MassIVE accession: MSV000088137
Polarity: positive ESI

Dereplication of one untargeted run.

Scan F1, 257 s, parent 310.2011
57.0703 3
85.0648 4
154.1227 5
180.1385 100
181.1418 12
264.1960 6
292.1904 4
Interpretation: Composition C17H28NO4+; not identified further. Estimated probability 0.99.
Assigned peaks: 154.1227 C9H16NO+; 180.1385 C11H18NO+; 264.1960 C16H26NO2+ loss of CH2O2

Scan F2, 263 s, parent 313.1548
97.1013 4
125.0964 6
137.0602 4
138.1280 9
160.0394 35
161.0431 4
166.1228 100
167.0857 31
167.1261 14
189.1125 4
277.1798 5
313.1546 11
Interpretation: C18H21N2O3+; most likely C18H20N2O3 as [M+H]+. No structure assigned. Likely class: Isoindoles and derivatives. Estimated probability 0.98.
Assigned peaks: 97.1013 C7H13+; 125.0964 C8H13O+; 137.0602 C8H9O2+; 138.1280 C9H16N+; 160.0394 C9H6NO2+; 166.1228 C10H16NO+; 167.0857 C13H11+; 313.1546 C18H21N2O3+ (precursor)

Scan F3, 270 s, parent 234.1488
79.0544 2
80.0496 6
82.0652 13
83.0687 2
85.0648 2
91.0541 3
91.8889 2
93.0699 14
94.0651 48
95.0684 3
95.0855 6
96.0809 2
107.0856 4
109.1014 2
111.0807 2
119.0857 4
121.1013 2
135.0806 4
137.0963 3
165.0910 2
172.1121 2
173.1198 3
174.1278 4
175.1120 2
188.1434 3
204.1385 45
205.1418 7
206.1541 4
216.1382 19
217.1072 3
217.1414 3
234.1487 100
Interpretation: Composition C14H20NO2+; not identified further. Estimated probability 0.99.
Assigned peaks: 79.0544 C6H7+; 80.0496 C5H6N+; 82.0652 C5H8N+; 85.0648 C5H9O+; 91.0541 C7H7+; 93.0699 C7H9+; 94.0651 C6H8N+; 95.0855 C7H11+; 96.0809 C6H10N+; 107.0856 C8H11+; 109.1014 C8H13+; 119.0857 C9H11+; 121.1013 C9H13+; 135.0806 C9H11O+ loss of C5H9NO; 137.0963 C9H13O+ loss of C5H7NO; 165.0910 C10H13O2+ loss of C4H7N; 172.1121 C12H14N+ loss of C2H6O2; 174.1278 C12H16N+ loss of C2H4O2; 188.1434 C13H18N+ loss of CH2O2; 204.1385 C13H18NO+ loss of CH2O; 206.1541 C13H20NO+ loss of CO; 216.1382 C14H18NO+ loss of H2O; 234.1487 C14H20NO2+ (precursor)

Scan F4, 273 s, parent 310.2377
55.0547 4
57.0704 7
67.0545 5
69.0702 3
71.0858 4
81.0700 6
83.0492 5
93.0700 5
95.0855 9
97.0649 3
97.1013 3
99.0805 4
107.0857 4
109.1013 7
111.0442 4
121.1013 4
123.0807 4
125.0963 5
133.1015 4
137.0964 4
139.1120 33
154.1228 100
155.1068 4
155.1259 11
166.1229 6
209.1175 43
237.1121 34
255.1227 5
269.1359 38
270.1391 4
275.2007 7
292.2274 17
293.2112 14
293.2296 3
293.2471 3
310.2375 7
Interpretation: Composition C18H32NO3+; not identified further. Estimated probability 1.00.
Assigned peaks: 57.0704 C4H9+; 67.0545 C5H7+; 81.0700 C6H9+; 83.0492 C5H7O+; 93.0700 C7H9+; 95.0855 C7H11+; 99.0805 C6H11O+; 109.1013 C8H13+; 111.0442 C6H7O2+; 125.0963 C8H13O+; 133.1015 C10H13+; 139.1120 C9H15O+; 154.1228 C9H16NO+; 155.1068 C9H15O2+; 166.1229 C10H16NO+; 209.1175 C12H17O3+; 275.2007 C18H27O2+ loss of H2O + NH3; 292.2274 C18H30NO2+ loss of H2O; 293.2112 C18H29O3+ loss of NH3; 310.2375 C18H32NO3+ (precursor)

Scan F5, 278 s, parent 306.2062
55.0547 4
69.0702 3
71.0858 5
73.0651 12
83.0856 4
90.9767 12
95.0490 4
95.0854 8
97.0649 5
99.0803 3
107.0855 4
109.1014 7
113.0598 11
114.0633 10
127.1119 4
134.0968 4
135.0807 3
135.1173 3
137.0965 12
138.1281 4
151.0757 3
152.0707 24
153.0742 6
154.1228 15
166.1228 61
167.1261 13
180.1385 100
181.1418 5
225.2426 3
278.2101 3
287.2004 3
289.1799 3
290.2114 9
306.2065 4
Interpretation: Composition C18H28NO3+; not identified further. Estimated probability 0.98.
Assigned peaks: 71.0858 C5H11+; 73.0651 C4H9O+; 95.0490 C6H7O+; 95.0854 C7H11+; 97.0649 C6H9O+; 107.0855 C8H11+; 109.1014 C8H13+; 113.0598 C6H9O2+; 137.0965 C9H13O+; 138.1281 C9H16N+; 152.0707 C8H10NO2+; 154.1228 C9H16NO+; 166.1228 C10H16NO+; 180.1385 C11H18NO+; 306.2065 C18H28NO3+ (precursor)

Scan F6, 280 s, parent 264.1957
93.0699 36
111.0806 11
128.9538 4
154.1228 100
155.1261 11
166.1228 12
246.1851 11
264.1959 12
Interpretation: Composition C16H26NO2+; not identified further. Estimated probability 0.99.
Assigned peaks: 93.0699 C7H9+; 111.0806 C7H11O+; 154.1228 C9H16NO+; 166.1228 C10H16NO+ loss of C6H10O; 246.1851 C16H24NO+ loss of H2O; 264.1959 C16H26NO2+ (precursor)

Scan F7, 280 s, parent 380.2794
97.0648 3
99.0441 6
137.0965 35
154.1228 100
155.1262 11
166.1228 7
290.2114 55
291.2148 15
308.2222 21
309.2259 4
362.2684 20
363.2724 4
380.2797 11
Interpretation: C22H38NO4+; most likely C22H37NO4 as [M+H]+. No structure assigned. Estimated probability 0.91.
Assigned peaks: 99.0441 C5H7O2+; 137.0965 C9H13O+; 154.1228 C9H16NO+; 166.1228 C10H16NO+; 290.2114 C18H28NO2+ loss of C4H10O2; 308.2222 C18H30NO3+ loss of C4H8O; 362.2684 C22H36NO3+ loss of H2O; 380.2797 C22H38NO4+ (precursor)

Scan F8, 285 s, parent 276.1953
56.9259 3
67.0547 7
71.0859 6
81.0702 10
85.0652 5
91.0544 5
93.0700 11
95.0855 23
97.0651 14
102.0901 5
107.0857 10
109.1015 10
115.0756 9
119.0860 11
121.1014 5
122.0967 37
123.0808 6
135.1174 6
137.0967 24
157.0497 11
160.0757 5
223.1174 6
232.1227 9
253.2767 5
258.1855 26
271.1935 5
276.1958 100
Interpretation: Composition C17H26NO2+; not identified further. Estimated probability 0.99.
Assigned peaks: 67.0547 C5H7+; 71.0859 C5H11+; 81.0702 C6H9+; 85.0652 C5H9O+; 91.0544 C7H7+; 93.0700 C7H9+; 95.0855 C7H11+; 97.0651 C6H9O+; 107.0857 C8H11+; 109.1015 C8H13+; 115.0756 C6H11O2+; 119.0860 C9H11+; 121.1014 C9H13+; 122.0967 C8H12N+; 123.0808 C8H11O+; 135.1174 C10H15+; 137.0967 C9H13O+; 160.0757 C10H10NO+; 258.1855 C17H24NO+ loss of H2O; 276.1958 C17H26NO2+ (precursor)

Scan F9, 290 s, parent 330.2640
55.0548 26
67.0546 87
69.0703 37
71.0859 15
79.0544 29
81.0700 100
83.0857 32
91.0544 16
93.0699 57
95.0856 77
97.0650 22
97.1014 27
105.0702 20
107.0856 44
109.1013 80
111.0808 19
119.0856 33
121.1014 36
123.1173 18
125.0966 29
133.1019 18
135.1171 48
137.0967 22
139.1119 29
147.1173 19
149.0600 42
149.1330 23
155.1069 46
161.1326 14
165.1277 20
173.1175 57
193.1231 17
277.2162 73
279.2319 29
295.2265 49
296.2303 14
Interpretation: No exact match. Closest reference: Protolichesterinic acid, C=C1C(=O)OC(CCCCCCCCCCCCC)C1C(=O)O ([M+NH4]+ 342.2639), shifted by -12.0000 (-C). Likely C18H32O4, observed as [M+NH4]+. The link is tentative.
Assigned peaks: 55.0548 C4H7+; 67.0546 C5H7+; 69.0703 C5H9+; 71.0859 C5H11+; 79.0544 C6H7+; 81.0700 C6H9+; 83.0857 C6H11+; 91.0544 C7H7+; 93.0699 C7H9+; 95.0856 C7H11+; 97.0650 C6H9O+; 97.1014 C7H13+; 105.0702 C8H9+; 107.0856 C8H11+; 109.1013 C8H13+; 111.0808 C7H11O+; 119.0856 C9H11+; 121.1014 C9H13+; 123.1173 C9H15+; 133.1019 C10H13+; 135.1171 C10H15+; 137.0967 C9H13O+; 147.1173 C11H15+; 149.0600 C9H9O2+; 149.1330 C11H17+; 161.1326 C12H17+; 277.2162 C18H29O2+ loss of 2 H2O + NH3; 295.2265 C18H31O3+ loss of H2O + NH3

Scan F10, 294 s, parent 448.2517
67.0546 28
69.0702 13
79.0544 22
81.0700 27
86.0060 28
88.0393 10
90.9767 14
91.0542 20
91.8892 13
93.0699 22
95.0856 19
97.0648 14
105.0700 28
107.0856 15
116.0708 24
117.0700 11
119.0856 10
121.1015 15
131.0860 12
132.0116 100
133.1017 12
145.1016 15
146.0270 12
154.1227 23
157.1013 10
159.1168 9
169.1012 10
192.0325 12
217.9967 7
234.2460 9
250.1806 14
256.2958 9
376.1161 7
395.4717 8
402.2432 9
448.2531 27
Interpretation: Best formula C25H37NO4S as [M+H]+; not identified further.
Assigned peaks: 67.0546 C5H7+; 69.0702 C5H9+; 79.0544 C6H7+; 81.0700 C6H9+; 86.0060 C3H4NS+; 88.0393 C3H6NO2+; 91.0542 C7H7+; 93.0699 C7H9+; 95.0856 C7H11+; 97.0648 C6H9O+; 105.0700 C8H9+; 107.0856 C8H11+; 116.0708 C5H10NO2+; 117.0700 C9H9+; 119.0856 C9H11+; 121.1015 C9H13+; 131.0860 C10H11+; 132.0116 C4H6NO2S+; 133.1017 C10H13+; 145.1016 C11H13+; 146.0270 C5H8NO2S+; 154.1227 C9H16NO+; 157.1013 C12H13+; 159.1168 C12H15+; 169.1012 C13H13+; 192.0325 C6H10NO4S+; 250.1806 C15H24NO2+; 448.2531 C25H38NO4S+ (precursor)

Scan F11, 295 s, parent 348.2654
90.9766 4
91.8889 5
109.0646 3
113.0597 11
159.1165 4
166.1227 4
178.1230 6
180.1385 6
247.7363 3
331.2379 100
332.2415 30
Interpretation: Composition C20H34N3O2+; not identified further. Estimated probability 0.99.
Assigned peaks: 113.0597 C6H9O2+; 178.1230 C11H16NO+; 180.1385 C11H18NO+; 331.2379 C20H31N2O2+ loss of NH3

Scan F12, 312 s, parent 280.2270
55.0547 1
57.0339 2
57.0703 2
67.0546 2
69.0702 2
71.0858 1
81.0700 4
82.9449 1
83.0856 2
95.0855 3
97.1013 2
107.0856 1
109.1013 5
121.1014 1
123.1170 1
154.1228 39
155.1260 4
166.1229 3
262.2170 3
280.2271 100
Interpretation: Composition C17H30NO2+; not identified further. Estimated probability 1.00.
Assigned peaks: 57.0339 C3H5O+; 57.0703 C4H9+; 67.0546 C5H7+; 69.0702 C5H9+; 81.0700 C6H9+; 83.0856 C6H11+; 95.0855 C7H11+; 97.1013 C7H13+; 109.1013 C8H13+; 154.1228 C9H16NO+; 166.1229 C10H16NO+; 262.2170 C17H28NO+ loss of H2O; 280.2271 C17H30NO2+ (precursor)

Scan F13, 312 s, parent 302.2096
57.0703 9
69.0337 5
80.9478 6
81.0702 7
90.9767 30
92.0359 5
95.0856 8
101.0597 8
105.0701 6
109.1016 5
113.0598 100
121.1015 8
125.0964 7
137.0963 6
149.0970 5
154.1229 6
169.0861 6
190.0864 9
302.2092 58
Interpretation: Composition C17H29NNaO2+; not identified further. This ion alone may not settle the call. Estimated probability 0.98.
Assigned peaks: 57.0703 C4H9+; 69.0337 C4H5O+; 81.0702 C6H9+; 95.0856 C7H11+; 101.0597 C5H9O2+; 105.0701 C8H9+; 109.1016 C8H13+; 113.0598 C6H9O2+; 121.1015 C9H13+; 125.0964 C8H13O+; 137.0963 C9H13O+; 149.0970 C10H13O+; 154.1229 C9H16NO+; 302.2092 C17H29NNaO2+ (precursor)

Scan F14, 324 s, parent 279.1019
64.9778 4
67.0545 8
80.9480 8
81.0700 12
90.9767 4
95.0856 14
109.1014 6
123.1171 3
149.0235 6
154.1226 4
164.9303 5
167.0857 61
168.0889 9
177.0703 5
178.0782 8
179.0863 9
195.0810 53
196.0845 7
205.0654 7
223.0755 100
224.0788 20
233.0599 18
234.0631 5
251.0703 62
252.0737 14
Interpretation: C18H15O3+; most likely C18H14O3 as [M+H]+. No structure assigned. Estimated probability 0.95.
Assigned peaks: 67.0545 C5H7+; 81.0700 C6H9+; 149.0235 C8H5O3+; 167.0857 C13H11+; 177.0703 C14H9+; 179.0863 C14H11+; 195.0810 C14H11O+ loss of C4H4O2; 205.0654 C15H9O+ loss of C3H6O2; 223.0755 C15H11O2+ loss of C3H4O; 233.0599 C16H9O2+ loss of C2H6O; 251.0703 C16H11O3+ loss of C2H4
Structure candidates for C18H14O3 [M+H]+, most likely first: 2-ethoxy-3-phenylnaphthalene-1,4-dione, CCOC1=C(c2ccccc2)C(=O)c2ccccc2C1=O, p=0.34; 2-ethoxy-6-phenylnaphthalene-1,4-dione, CCOC1=CC(=O)c2cc(-c3ccccc3)ccc2C1=O, p=0.12; 2-(4-ethoxyphenyl)naphthalene-1,4-dione, CCOc1ccc(C2=CC(=O)c3ccccc3C2=O)cc1, p=0.05; 2-ethoxy-5-phenylnaphthalene-1,4-dione, CCOC1=CC(=O)c2c(cccc2-c2ccccc2)C1=O, p=0.03; something else, p=0.46

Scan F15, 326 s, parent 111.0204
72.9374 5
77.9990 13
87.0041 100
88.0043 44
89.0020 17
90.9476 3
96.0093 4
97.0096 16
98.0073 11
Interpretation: Unknown.

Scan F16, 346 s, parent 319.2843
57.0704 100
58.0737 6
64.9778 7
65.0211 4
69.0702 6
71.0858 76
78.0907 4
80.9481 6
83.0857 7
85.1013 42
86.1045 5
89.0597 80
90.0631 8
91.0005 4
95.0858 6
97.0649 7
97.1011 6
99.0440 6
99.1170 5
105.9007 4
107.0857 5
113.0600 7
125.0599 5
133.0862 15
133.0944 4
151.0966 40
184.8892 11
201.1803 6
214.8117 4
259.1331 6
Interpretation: Tentative: Triethylene Glycol Monododecyl Ether (C18H38O4, [M+H]+), CCCCCCCCCCCCOCCOCCOCCO, or a close isomer. Chain isomers are possible.
Assigned peaks: 57.0704 C4H9+; 71.0858 C5H11+; 85.1013 C6H13+; 97.1011 C7H13+; 99.1170 C7H15+; 151.0966 C6H15O4+

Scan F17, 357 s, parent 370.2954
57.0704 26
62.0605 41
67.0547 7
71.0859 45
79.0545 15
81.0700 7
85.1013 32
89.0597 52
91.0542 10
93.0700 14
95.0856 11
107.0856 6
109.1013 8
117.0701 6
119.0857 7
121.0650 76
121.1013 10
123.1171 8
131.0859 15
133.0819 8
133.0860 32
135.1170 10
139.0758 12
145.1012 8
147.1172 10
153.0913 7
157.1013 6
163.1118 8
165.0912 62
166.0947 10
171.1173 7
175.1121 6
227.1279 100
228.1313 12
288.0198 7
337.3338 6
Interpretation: Composition C21H40NO4+; not identified further. Likely class: Phenol ethers. Estimated probability 1.00.
Assigned peaks: 57.0704 C4H9+; 67.0547 C5H7+; 71.0859 C5H11+; 79.0545 C6H7+; 81.0700 C6H9+; 85.1013 C6H13+; 91.0542 C7H7+; 93.0700 C7H9+; 95.0856 C7H11+; 107.0856 C8H11+; 109.1013 C8H13+; 117.0701 C9H9+; 119.0857 C9H11+; 121.0650 C8H9O+; 121.1013 C9H13+; 123.1171 C9H15+; 131.0859 C10H11+; 135.1170 C10H15+; 139.0758 C8H11O2+; 145.1012 C11H13+; 147.1172 C11H15+; 153.0913 C9H13O2+; 157.1013 C12H13+; 163.1118 C11H15O+; 165.0912 C10H13O2+; 171.1173 C13H15+; 175.1121 C12H15O+; 227.1279 C12H19O4+

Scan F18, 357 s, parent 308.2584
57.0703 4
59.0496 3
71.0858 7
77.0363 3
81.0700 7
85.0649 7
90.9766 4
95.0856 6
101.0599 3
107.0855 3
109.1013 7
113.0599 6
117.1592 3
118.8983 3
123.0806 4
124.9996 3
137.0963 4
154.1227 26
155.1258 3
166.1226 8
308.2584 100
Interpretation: Composition C19H34NO2+; not identified further. Estimated probability 0.94.
Assigned peaks: 57.0703 C4H9+; 59.0496 C3H7O+; 71.0858 C5H11+; 81.0700 C6H9+; 85.0649 C5H9O+; 95.0856 C7H11+; 101.0599 C5H9O2+; 107.0855 C8H11+; 109.1013 C8H13+; 113.0599 C6H9O2+; 123.0806 C8H11O+; 137.0963 C9H13O+; 154.1227 C9H16NO+; 166.1226 C10H16NO+; 308.2584 C19H34NO2+ (precursor)

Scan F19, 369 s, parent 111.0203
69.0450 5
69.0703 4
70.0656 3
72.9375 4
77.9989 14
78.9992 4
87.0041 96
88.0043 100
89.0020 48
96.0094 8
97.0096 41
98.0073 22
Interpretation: No confident match or formula.

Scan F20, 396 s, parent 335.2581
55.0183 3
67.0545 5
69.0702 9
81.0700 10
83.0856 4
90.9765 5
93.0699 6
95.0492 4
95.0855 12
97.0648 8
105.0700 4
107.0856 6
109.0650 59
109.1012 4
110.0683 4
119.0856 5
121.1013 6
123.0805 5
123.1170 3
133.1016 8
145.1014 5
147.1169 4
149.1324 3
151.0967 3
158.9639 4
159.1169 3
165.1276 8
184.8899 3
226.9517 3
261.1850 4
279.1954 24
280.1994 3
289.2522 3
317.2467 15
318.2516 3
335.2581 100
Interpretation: Composition C21H35O3+; not identified further. Estimated probability 1.00.
Assigned peaks: 55.0183 C3H3O+; 67.0545 C5H7+; 69.0702 C5H9+; 81.0700 C6H9+; 83.0856 C6H11+; 93.0699 C7H9+; 95.0492 C6H7O+; 95.0855 C7H11+; 97.0648 C6H9O+; 105.0700 C8H9+; 107.0856 C8H11+; 109.0650 C7H9O+; 109.1012 C8H13+; 119.0856 C9H11+; 121.1013 C9H13+; 123.0805 C8H11O+; 123.1170 C9H15+; 133.1016 C10H13+; 145.1014 C11H13+; 147.1169 C11H15+; 149.1324 C11H17+; 159.1169 C12H15+; 165.1276 C11H17O+; 261.1850 C17H25O2+ loss of C4H10O; 279.1954 C17H27O3+ loss of C4H8; 289.2522 C20H33O+ loss of CH2O2; 317.2467 C21H33O2+ loss of H2O; 335.2581 C21H35O3+ (precursor)

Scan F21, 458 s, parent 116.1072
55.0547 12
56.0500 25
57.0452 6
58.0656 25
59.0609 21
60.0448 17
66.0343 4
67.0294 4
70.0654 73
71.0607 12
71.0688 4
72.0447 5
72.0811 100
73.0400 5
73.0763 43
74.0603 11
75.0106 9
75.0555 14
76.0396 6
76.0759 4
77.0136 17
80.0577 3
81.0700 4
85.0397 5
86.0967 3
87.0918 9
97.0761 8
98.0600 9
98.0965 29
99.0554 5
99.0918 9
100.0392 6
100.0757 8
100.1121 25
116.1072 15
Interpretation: Composition C6H14NO+; not identified further. Estimated probability 1.00.
Assigned peaks: 55.0547 C4H7+ loss of C2H7NO; 56.0500 C3H6N+ loss of C3H8O; 58.0656 C3H8N+ loss of C3H6O; 60.0448 C2H6NO+ loss of C4H8; 70.0654 C4H8N+ loss of C2H6O; 72.0447 C3H6NO+ loss of C3H8; 72.0811 C4H10N+ loss of C2H4O; 74.0603 C3H8NO+ loss of C3H6; 76.0759 C3H10NO+ loss of C3H4; 98.0965 C6H12N+ loss of H2O; 100.0757 C5H10NO+ loss of CH4; 116.1072 C6H14NO+ (precursor)
